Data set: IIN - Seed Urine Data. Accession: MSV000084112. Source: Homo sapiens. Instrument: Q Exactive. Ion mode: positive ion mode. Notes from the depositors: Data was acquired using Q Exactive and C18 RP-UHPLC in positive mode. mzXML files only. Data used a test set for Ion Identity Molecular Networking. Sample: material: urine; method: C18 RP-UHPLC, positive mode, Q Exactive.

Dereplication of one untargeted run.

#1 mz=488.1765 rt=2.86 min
81.0700|5 "C6H9+"
95.0854|5 "C7H11+"
123.0803|8 "C8H11O+"
141.0910|5 "C8H13O2+"
147.0804|5 "C10H11O+"
165.0909|5 "C10H13O2+"
187.1117|36 "C13H15O+"
191.0701|5 "C11H11O3+"
201.0943|9
205.0495|5 "C11H9O4+"
213.0924|4
218.1207|5
231.1017|59 "C14H15O3+"
232.1052|4
259.0961|17 "C15H15O4+"
277.1066|100 "C15H17O5+"
278.1105|7
313.1979|4
Identity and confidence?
Ion C21H30NO12+, likely [M+NH4]+ of C21H26O12; structure open. Estimated probability 0.93.

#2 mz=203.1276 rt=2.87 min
55.0547|7 "C4H7+"
67.0546|9 "C5H7+"
71.0494|6 "C4H7O+"
79.0544|29 "C6H7+"
81.0700|20 "C6H9+"
85.0649|6 "C5H9O+"
93.0699|14 "C7H9+"
97.1012|24 "C7H13+"
107.0855|100 "C8H11+ (C2H8O4 lost)"
121.1012|45 "C9H13+ (CH6O4 lost)"
125.0598|16 "C7H9O2+ (C3H10O2 lost)"
125.0961|87 "C8H13O+ (C2H6O3 lost)"
139.1117|6 "C9H15O+ (CH2O2 + H2O lost)"
143.0704|8 "C7H11O3+ (C3H8O lost)"
149.0961|16 "C10H13O+ (3 H2O lost)"
167.1067|34 "C10H15O2+ (2 H2O lost)"
176.0707|9
185.1172|16
Annotation?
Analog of 2-[(2R,5S)-5-[(2S)-2-hydroxybutyl]oxolan-2-yl]propanoic acid (CCC(O)CC1CCC(C(C)C(=O)O)O1); mass difference -14.0157, -CH2. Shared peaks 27, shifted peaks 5. So [M+H]+ of C10H18O4. Likely change: one CH2 fewer (demethylated form or lower homolog). Treat the relationship as a lead only.

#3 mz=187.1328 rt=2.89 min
67.0546|13 "C5H7+"
69.0702|5 "C5H9+"
71.0494|16 "C4H7O+"
71.0858|15 "C5H11+"
81.0701|26 "C6H9+"
95.0855|6 "C7H11+ (C3H8O3 lost)"
99.0805|14
105.0699|5 "C8H9+ (C2H10O3 lost)"
107.0856|6 "C8H11+ (C2H8O3 lost)"
109.1012|17 "C8H13+ (C2H6O3 lost)"
123.0804|9 "C8H11O+ (C2H8O2 lost)"
123.1168|15 "C9H15+ (CH2O2 + H2O lost)"
133.1012|13 "C10H13+ (3 H2O lost)"
141.1274|100 "C9H17O+ (CH2O2 lost)"
142.1311|4
151.0755|9
151.1118|5 "C10H15O+ (2 H2O lost)"
169.1223|8 "C10H17O2+ (H2O lost)"
Identity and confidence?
Level 3: related to the [M+H]+ ion of 3-hydroxy-8-undecenoic acid, CCC=CCCCCC(O)CC(=O)O, with -CH2 (-14.0157 Da). (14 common, 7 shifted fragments) Formula C10H18O3, [M+H]+. The link is tentative.

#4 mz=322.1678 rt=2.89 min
67.0546|12 "C5H7+"
71.0494|30 "C4H7O+"
81.0700|44 "C6H9+"
85.0649|41 "C5H9O+"
87.0264|21 "C4H7S+"
88.0393|13 "C3H6NO2+"
99.0804|11 "C6H11O+"
105.0699|21 "C8H9+"
119.0855|19 "C9H11+"
121.1011|20 "C9H13+"
122.0270|13 "C3H8NO2S+"
123.1168|22 "C9H15+"
147.1168|100 "C11H15+"
165.1274|76 "C11H17O+"
183.1379|71 "C11H19O2+"
215.1102|34 "C11H19O2S+"
305.1408|16 "C14H25O5S+ (NH3 lost)"
322.1671|16 "precursor"
Best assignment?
Ion C14H28NO5S+, likely [M+H]+ of C14H27NO5S; structure open. Class: Carboxylic acids and derivatives. Estimated probability 0.99.

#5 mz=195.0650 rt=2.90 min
79.0544|20 "C6H7+"
81.0700|16 "C6H9+"
93.0699|30 "C7H9+"
107.0491|85 "C7H7O+ (C3H4O3 lost)"
107.0855|17 "C8H11+ (C2O4 lost)"
121.0648|34 "C8H9O+ (C2H2O3 lost)"
131.0490|12 "C9H7O+ (CH2O2 + H2O lost)"
131.0855|11
135.0440|28 "C8H7O2+ (C2H4O2 lost)"
135.0805|11
135.1168|39
139.0389|13 "C7H7O3+ (C3H4O lost)"
149.0598|100 "C9H9O2+ (CH2O2 lost)"
149.0961|15
167.0703|39 "C9H11O3+ (CO lost)"
177.0546|41 "C10H9O3+ (H2O lost)"
177.1274|15
195.0652|28 "precursor"
Identity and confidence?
The ion is C10H11O4+. Estimated probability 1.00.

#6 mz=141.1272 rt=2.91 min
55.0547|11 "C4H7+ (C5H10O lost)"
67.0545|25 "C5H7+ (C4H10O lost)"
71.0494|63 "C4H7O+ (C5H10 lost)"
71.0858|91 "C5H11+ (C4H6O lost)"
79.0544|11 "C6H7+ (C3H10O lost)"
81.0336|11
81.0700|93 "C6H9+ (C3H8O lost)"
85.0761|17
95.0127|14
95.0492|12
95.0855|54 "C7H11+ (C2H6O lost)"
98.0237|22
99.0804|50 "C6H11O+ (C3H6 lost)"
112.0869|31
113.9636|13
123.0804|22
123.1166|13 "C9H15+ (H2O lost)"
141.1273|100 "precursor"
Which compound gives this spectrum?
The ion is C9H17O+. Estimated probability 0.99.

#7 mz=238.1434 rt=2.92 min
67.0546|5 "C5H7+"
81.0700|7 "C6H9+"
93.0699|8 "C7H9+"
95.0855|8 "C7H11+"
105.0699|6 "C8H9+"
109.1012|16 "C8H13+"
110.0601|7 "C6H8NO+"
119.0856|5 "C9H11+"
122.0600|9 "C7H8NO+"
133.1011|6 "C10H13+"
155.1067|5 "C9H15O2+ (C4H5NO lost)"
175.1118|6 "C12H15O+ (CH5NO2 lost)"
179.0703|6 "C10H11O3+ (C3H9N lost)"
191.1624|6
192.1381|21 "C12H18NO+ (CH2O2 lost)"
220.1333|100 "C13H18NO2+ (H2O lost)"
221.1363|7
238.1437|43 "precursor"
Identity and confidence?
The ion is C13H20NO3+. Estimated probability 1.00.

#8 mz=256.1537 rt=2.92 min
67.0546|3
81.0700|6 "C6H9+"
93.0698|5 "C7H9+"
95.0855|5 "C7H11+"
105.0698|4 "C8H9+"
107.0855|4
110.0601|5 "C6H8NO+"
119.0854|4
122.0599|4
133.1011|4
173.1327|3
175.1116|4
192.1381|24 "C12H18NO+ (CH2O2 + H2O lost)"
219.1381|4
220.1333|100 "C13H18NO2+ (2 H2O lost)"
221.1364|6
238.1437|95 "C13H20NO3+ (H2O lost)"
239.1466|7
Identity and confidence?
Ion C13H22NO4+, likely [M+H]+ of C13H21NO4; structure open. Estimated probability 0.83.

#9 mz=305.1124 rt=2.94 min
60.0812|11 "C3H10N+"
85.0285|100 "C4H5O2+"
86.0318|7
97.1012|4 "C7H13+"
101.0233|6 "C4H5O3+"
103.0389|5 "C4H7O3+"
125.0961|7 "C8H13O+"
130.0652|13 "C9H8N+"
144.1016|4
145.0495|10 "C6H9O4+"
146.0603|11 "C9H8NO+"
159.0917|22 "C10H11N2+"
188.0706|39 "C11H10NO2+"
227.1275|3
241.0972|6 "C14H13N2O2+ (CH2O2 + H2O lost)"
245.1379|4
259.1075|14 "C14H15N2O3+ (CH2O2 lost)"
287.1020|3
Identity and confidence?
Best formula C15H16N2O5 as [M+H]+; not identified further.

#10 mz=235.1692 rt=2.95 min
81.0700|11 "C6H9+"
93.0698|5 "C7H9+"
105.0699|5 "C8H9+"
107.0491|13 "C7H7O+"
107.0855|5 "C8H11+"
111.0804|5 "C7H11O+"
119.0856|5 "C9H11+"
123.0804|7 "C8H11O+"
161.0598|7
171.1170|5 "C13H15+ (C2H8O2 lost)"
173.1176|6
175.1118|5 "C12H15O+ (C3H8O lost)"
177.1275|100 "C12H17O+ (C3H6O lost)"
178.1308|6
189.1275|5 "C13H17O+ (C2H6O lost)"
190.1590|5
217.1225|7
235.1692|24 "precursor"
Best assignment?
The ion is C15H23O2+. Estimated probability 1.00.

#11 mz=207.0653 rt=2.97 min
91.0543|20 "C7H7+"
103.0542|11 "C8H7+"
105.0699|24 "C8H9+"
109.0649|13 "C7H9O+ (C4H2O3 lost)"
119.0492|17 "C8H7O+ (C3H4O3 lost)"
119.0855|20 "C9H11+ (C2O4 lost)"
131.0492|100 "C9H7O+ (C2H4O3 lost)"
132.0526|20
133.0648|20 "C9H9O+ (C2H2O3 lost)"
133.1011|13
147.0441|18 "C9H7O2+ (C2H4O2 lost)"
147.0805|39
147.1168|25
161.0961|41
162.0372|16
175.0390|25 "C10H7O3+ (CH4O lost)"
189.0910|28
207.0654|23 "precursor"
What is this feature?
The ion is C11H11O4+. Estimated probability 0.92.

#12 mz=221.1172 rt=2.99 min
81.0700|13 "C6H9+"
91.0542|14 "C7H7+"
93.0698|14 "C7H9+"
105.0699|100 "C8H9+"
119.0855|20 "C9H11+"
121.0648|11 "C8H9O+"
129.0699|13 "C10H9+ (C3H8O3 lost)"
131.0855|12 "C10H11+ (C3H6O3 lost)"
133.1012|18 "C10H13+ (C3H4O3 lost)"
134.0963|19
147.1167|22 "C11H15+ (C2H2O3 lost)"
157.1012|23 "C12H13+ (CH2O2 + H2O lost)"
161.0961|17 "C11H13O+ (C2H4O2 lost)"
161.1325|25
175.1117|35 "C12H15O+ (CH2O2 lost)"
203.1064|17 "C13H15O2+ (H2O lost)"
204.1018|43
221.1174|31 "precursor"
Which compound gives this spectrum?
The ion is C13H17O3+. Estimated probability 1.00.

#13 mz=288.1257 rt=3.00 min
79.0544|14 "C6H7+"
93.0699|44 "C7H9+"
95.0855|24 "C7H11+"
107.0856|9 "C8H11+"
119.0855|17 "C9H11+"
121.1012|60 "C9H13+"
122.0270|33 "C3H8NO2S+"
131.0855|12 "C10H11+"
142.1590|16 "C9H20N+"
149.0962|100 "C10H13O+"
153.0733|50 "C9H13S+"
167.1068|10 "C10H15O2+"
181.0681|61 "C10H13OS+"
199.0787|46 "C10H15O2S+ (C3H7NO2 lost)"
217.1224|13
235.1326|11
270.1155|22 "C13H20NO3S+ (H2O lost)"
288.1254|10 "precursor"
What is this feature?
The ion is C13H22NO4S+. Estimated probability 0.99.

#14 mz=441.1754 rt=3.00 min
83.0493|7 "C5H7O+"
109.0284|10 "C6H5O2+"
121.0648|14 "C8H9O+"
135.0804|17 "C9H11O+"
149.0961|11 "C10H13O+"
159.1168|8 "C12H15+"
163.0753|16 "C10H11O2+"
173.0962|11 "C12H13O+"
173.1324|25 "C13H17+"
187.1117|56 "C13H15O+"
191.0703|10 "C11H11O3+"
201.1273|55 "C14H17O+"
205.1222|19 "C13H17O2+"
211.1118|8 "C15H15O+"
219.1382|12 "C14H19O2+"
229.1223|69 "C15H17O2+"
247.1327|100 "C15H19O3+"
248.1359|7
Annotation?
Ion C21H29O10+, likely [M+H]+ of C21H28O10; structure open. Estimated probability 0.98.

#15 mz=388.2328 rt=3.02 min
60.0812|16 "C3H10N+"
85.0285|21 "C4H5O2+"
93.0699|5 "C7H9+"
107.0855|7 "C8H11+"
119.0855|5 "C9H11+"
121.1012|45 "C9H13+"
131.0855|8 "C10H11+"
144.1019|7 "C7H14NO2+"
149.0962|17 "C10H13O+"
163.1117|6 "C11H15O+"
167.1067|28 "C10H15O2+"
175.1481|5 "C13H19+"
181.1224|5 "C11H17O2+"
191.1066|12 "C12H15O2+"
209.1173|5 "C12H17O3+"
227.1278|8 "C12H19O4+"
293.1378|18 "C16H21O5+ (C3H13NO2 lost)"
388.2332|100 "precursor"
Best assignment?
The ion is C19H34NO7+. Class: Fatty Acyls. Estimated probability 0.94.

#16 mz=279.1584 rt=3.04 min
81.0700|30 "C6H9+"
87.0441|44 "C4H7O2+"
91.0542|25 "C7H7+"
105.0699|42 "C8H9+"
109.1011|31 "C8H13+"
133.1012|75 "C10H13+"
151.1118|56 "C10H15O+"
165.0911|56 "C10H13O2+"
183.1167|45 "C14H15+ (C2H8O4 lost)"
197.1326|34 "C15H17+ (CH6O4 lost)"
201.1275|33 "C14H17O+ (C2H6O3 lost)"
215.1436|28 "C15H19O+ (CH2O2 + H2O lost)"
219.1380|57 "C14H19O2+ (C2H4O2 lost)"
225.1298|35
243.1386|100 "C16H19O2+ (2 H2O lost)"
261.1126|25
261.1483|34 "C16H21O3+ (H2O lost)"
279.1588|30 "precursor"
Best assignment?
The ion is C16H23O4+. Estimated probability 1.00.

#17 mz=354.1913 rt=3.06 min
60.0812|9 "C3H10N+"
82.0652|6 "C5H8N+"
85.0285|31 "C4H5O2+"
88.0394|7 "C3H6NO2+"
105.0699|5 "C8H9+"
119.0855|8 "C9H11+"
128.0706|100 "C6H10NO2+"
133.1011|7 "C10H13+"
147.0804|15 "C10H11O+"
147.1166|4 "C11H15+"
165.0910|22 "C10H13O2+"
175.1119|5 "C12H15O+"
193.0858|4 "C11H13O3+"
193.1224|12 "C12H17O2+"
211.0970|5 "C11H15O4+"
290.1747|29 "C17H24NO3+ (CH2O2 + H2O lost)"
336.1804|39 "C18H26NO5+ (H2O lost)"
354.1906|24 "precursor"
What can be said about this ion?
Ion C18H28NO6+, likely [M+H]+ of C18H27NO6; structure open. Estimated probability 0.84.

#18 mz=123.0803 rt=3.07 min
56.9653|30
67.0546|9 "C5H7+ (C3H4O lost)"
70.0128|13
79.0180|100 "C5H3O+ (C3H8 lost)"
79.0544|6 "C6H7+ (C2H4O lost)"
81.0700|32 "C6H9+ (C2H2O lost)"
88.0232|66
93.0697|2
95.0491|4
95.0855|10 "C7H11+ (CO lost)"
97.0284|3
123.0804|12 "precursor"
What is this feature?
Ion C8H11O+, likely [M+H]+ of C8H10O; structure open. Estimated probability 0.98.

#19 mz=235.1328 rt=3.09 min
81.0700|39 "C6H9+"
93.0699|46 "C7H9+"
105.0699|53 "C8H9+"
107.0855|47 "C8H11+"
119.0855|55 "C9H11+"
131.0856|51 "C10H11+"
133.0649|46 "C9H9O+"
133.1011|44 "C10H13+"
147.1166|36 "C11H15+ (C3H4O3 lost)"
149.0963|49 "C10H13O+ (C4H6O2 lost)"
157.1012|53 "C12H13+ (C2H6O3 lost)"
171.1169|65 "C13H15+ (CH2O2 + H2O lost)"
175.1118|56 "C12H15O+ (C2H4O2 lost)"
177.0909|100 "C11H13O2+ (C3H6O lost)"
189.1273|88 "C13H17O+ (CH2O2 lost)"
199.1119|38 "C14H15O+ (2 H2O lost)"
217.1223|95 "C14H17O2+ (H2O lost)"
235.1326|95 "precursor"
Which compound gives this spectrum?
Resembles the [M+H-2H2O]+ spectrum of Dihydroartemisinin (CC1CCC2C(C)C(O)OC3OC4(C)CCC1C32OO4, m/z 249.1485); the precursor differs by -CH2. (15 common, 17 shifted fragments) Ion formula C14H19O3+. The formula is firmer than the structure.

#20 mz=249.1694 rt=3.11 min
71.0858|15 "C5H11+"
79.0544|13 "C6H7+"
81.0700|21 "C6H9+"
85.0285|13 "C4H5O2+"
85.1012|29 "C6H13+"
93.0698|35 "C7H9+"
95.0855|100 "C7H11+"
99.0804|16 "C6H11O+"
107.0855|15 "C8H11+"
113.0960|90 "C7H13O+"
133.1011|13 "C10H13+"
135.1167|68 "C10H15+"
149.1325|28 "C11H17+"
151.1117|21 "C10H15O+ (C2H10O4 lost)"
159.1168|21 "C12H15+ (H10O5 lost)"
175.0388|14
177.1273|46 "C12H17O+ (H8O4 lost)"
195.1378|47 "C12H19O2+ (3 H2O lost)"
Identity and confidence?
Ion C12H25O5+, likely [M+H]+ of C12H24O5; structure open. Estimated probability 1.00.

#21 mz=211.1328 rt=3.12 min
67.0546|52 "C5H7+"
69.0702|100 "C5H9+"
79.0543|29 "C6H7+"
91.0542|33 "C7H7+"
93.0699|30 "C7H9+"
95.0491|71 "C6H7O+"
97.0648|37 "C6H9O+"
105.0699|35 "C8H9+"
113.0597|31 "C6H9O2+ (C6H10O lost)"
119.0856|35 "C9H11+ (C3H8O3 lost)"
123.0440|67 "C7H7O2+ (C5H12O lost)"
133.1011|70 "C10H13+ (C2H6O3 lost)"
147.1168|72 "C11H15+ (CH2O2 + H2O lost)"
151.1117|34 "C10H15O+ (C2H4O2 lost)"
165.1274|46 "C11H17O+ (CH2O2 lost)"
175.1117|52 "C12H15O+ (2 H2O lost)"
193.1223|53 "C12H17O2+ (H2O lost)"
211.1317|26 "precursor"
What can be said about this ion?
The ion is C12H19O3+. Estimated probability 1.00.

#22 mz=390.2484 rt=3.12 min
60.0812|19 "C3H10N+"
70.0654|9 "C4H8N+"
81.0699|9 "C6H9+"
85.0285|63 "C4H5O2+"
107.0491|15 "C7H7O+"
121.1011|9 "C9H13+"
133.1012|7 "C10H13+"
147.1167|30 "C11H15+"
149.0233|18 "C8H5O3+"
157.1009|8 "C12H13+"
165.1273|14 "C11H17O+"
175.1116|14 "C12H15O+"
177.1637|10 "C13H21+"
193.1223|17 "C12H17O2+"
229.1432|11 "C12H21O4+"
267.1588|9
330.1447|8
390.2485|100 "precursor"
Which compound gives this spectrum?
Ion C19H36NO7+, likely [M+H]+ of C19H35NO7; structure open. Estimated probability 0.96.

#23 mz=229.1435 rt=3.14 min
67.0546|10 "C5H7+"
69.0702|12 "C5H9+"
81.0700|21 "C6H9+"
91.0542|17 "C7H7+"
95.0492|10 "C6H7O+"
97.0647|13 "C6H9O+"
99.0804|9 "C6H11O+"
105.0699|14 "C8H9+"
119.0855|19 "C9H11+"
133.1011|24 "C10H13+ (C2H8O4 lost)"
147.1169|100 "C11H15+ (CH6O4 lost)"
157.1013|29 "C12H13+ (H8O4 lost)"
165.1275|27 "C11H17O+ (CH2O2 + H2O lost)"
175.1118|65 "C12H15O+ (3 H2O lost)"
182.1176|31
193.1224|81 "C12H17O2+ (2 H2O lost)"
211.1325|12 "C12H19O3+ (H2O lost)"
229.1422|32 "precursor"
Annotation?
The ion is C12H21O4+. Estimated probability 1.00.

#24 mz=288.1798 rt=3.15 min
84.0809|58
93.0699|37 "C7H9+"
95.0491|33 "C6H7O+"
105.0699|38 "C8H9+"
107.0855|36 "C8H11+"
131.0855|38 "C10H11+"
133.0647|36 "C9H9O+"
133.1012|87 "C10H13+"
135.0804|44 "C9H11O+"
147.1169|59 "C11H15+"
149.0961|32 "C10H13O+"
151.1118|38 "C10H15O+"
175.1117|77 "C12H15O+"
182.1539|36 "C11H20NO+"
193.1223|100 "C12H17O2+ (C2H9NO3 lost)"
211.1329|41 "C12H19O3+ (C2H7NO2 lost)"
217.1224|41 "C14H17O2+ (H9NO3 lost)"
271.1363|90
What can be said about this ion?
The ion is C14H26NO5+. Estimated probability 0.97.

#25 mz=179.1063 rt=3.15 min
56.9653|5
79.0543|4 "C6H7+"
85.0286|5 "C4H5O2+ (C7H10 lost)"
91.0542|19 "C7H7+ (C4H8O2 lost)"
95.0494|5 "C6H7O+ (C5H8O lost)"
95.0858|4
105.0335|100 "C7H5O+ (C4H10O lost)"
105.0699|23 "C8H9+ (C3H6O2 lost)"
117.0696|5 "C9H9+ (C2H6O2 lost)"
119.0856|61 "C9H11+ (C2H4O2 lost)"
130.0653|4
133.0650|7 "C9H9O+ (C2H6O lost)"
133.1013|24 "C10H13+ (CH2O2 lost)"
137.0961|4 "C9H13O+ (C2H2O lost)"
151.1113|5 "C10H15O+ (CO lost)"
161.0601|6
161.0962|22 "C11H13O+ (H2O lost)"
179.1063|19 "precursor"
Identity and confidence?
The ion is C11H15O2+. Estimated probability 1.00.

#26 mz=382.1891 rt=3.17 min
55.0547|5 "C4H7+"
61.0110|11 "C2H5S+"
69.0338|3
83.0856|10 "C6H11+"
85.0285|3
97.1012|36 "C7H13+"
107.0855|5 "C8H11+"
115.0575|5 "C6H11S+"
125.0961|62 "C8H13O+"
143.1066|21 "C8H15O2+"
203.1099|100 "C10H19O2S+"
204.1133|5
277.1068|2
298.1464|9 "C15H24NO3S+ (CH8O4 lost)"
346.1684|12 "C16H28NO5S+ (2 H2O lost)"
364.1788|33 "C16H30NO6S+ (H2O lost)"
365.1823|3
382.1884|13 "precursor"
Which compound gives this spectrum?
Tentative composition C16H32NO7S+. Estimated probability 0.51.

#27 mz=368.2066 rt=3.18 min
60.0812|25 "C3H10N+"
85.0285|100 "C4H5O2+"
91.0542|10 "C7H7+"
105.0698|15 "C8H9+"
107.0491|11 "C7H7O+"
119.0855|37 "C9H11+"
133.1011|8 "C10H13+"
143.0855|7 "C11H11+"
144.1018|9 "C7H14NO2+"
145.0648|5 "C10H9O+"
147.0804|20 "C10H11O+"
157.0493|5 "C7H9O4+"
161.0961|21 "C11H13O+"
171.0804|9 "C12H11O+"
189.0909|25 "C12H13O2+"
193.1198|54
199.0211|9
368.2068|97 "precursor"
Annotation?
The ion is C19H30NO6+. Class: Fatty Acyls. Estimated probability 0.98.

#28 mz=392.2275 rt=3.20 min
70.0654|17
71.0858|14 "C5H11+"
81.0699|19 "C6H9+"
85.0285|18 "C4H5O2+"
93.0698|22 "C7H9+"
95.0855|25 "C7H11+"
107.0855|27 "C8H11+"
121.1011|32 "C9H13+"
135.1168|83 "C10H15+"
141.0182|17 "C6H5O4+"
145.1013|20 "C11H13+"
149.0234|100 "C8H5O3+"
150.0263|13
153.1275|52 "C10H17O+"
163.1117|36 "C11H15O+"
181.1222|61 "C11H17O2+"
199.1327|19 "C11H19O3+"
375.1550|48
What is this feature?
Ion C18H34NO8+, likely [M+NH4]+ of C18H30O8; structure open. Estimated probability 0.95.

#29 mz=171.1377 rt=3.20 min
55.0183|5 "C3H3O+"
55.0547|56 "C4H7+"
67.0545|10 "C5H7+"
69.0338|5 "C4H5O+"
69.0701|14 "C5H9+"
79.0544|14 "C6H7+ (C4H12O2 lost)"
81.0700|15 "C6H9+ (C4H10O2 lost)"
83.0492|5 "C5H7O+ (C5H12O lost)"
83.0856|40 "C6H11+ (C4H8O2 lost)"
93.0698|45 "C7H9+ (C3H10O2 lost)"
95.0855|25 "C7H11+ (C3H8O2 lost)"
97.1011|64 "C7H13+ (C3H6O2 lost)"
107.0855|100 "C8H11+ (C2H8O2 lost)"
108.0888|5
125.0960|17 "C8H13O+ (C2H6O lost)"
135.1167|60 "C10H15+ (2 H2O lost)"
143.0855|4
153.1273|14 "C10H17O+ (H2O lost)"
Best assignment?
The ion is C10H19O2+. Estimated probability 1.00.
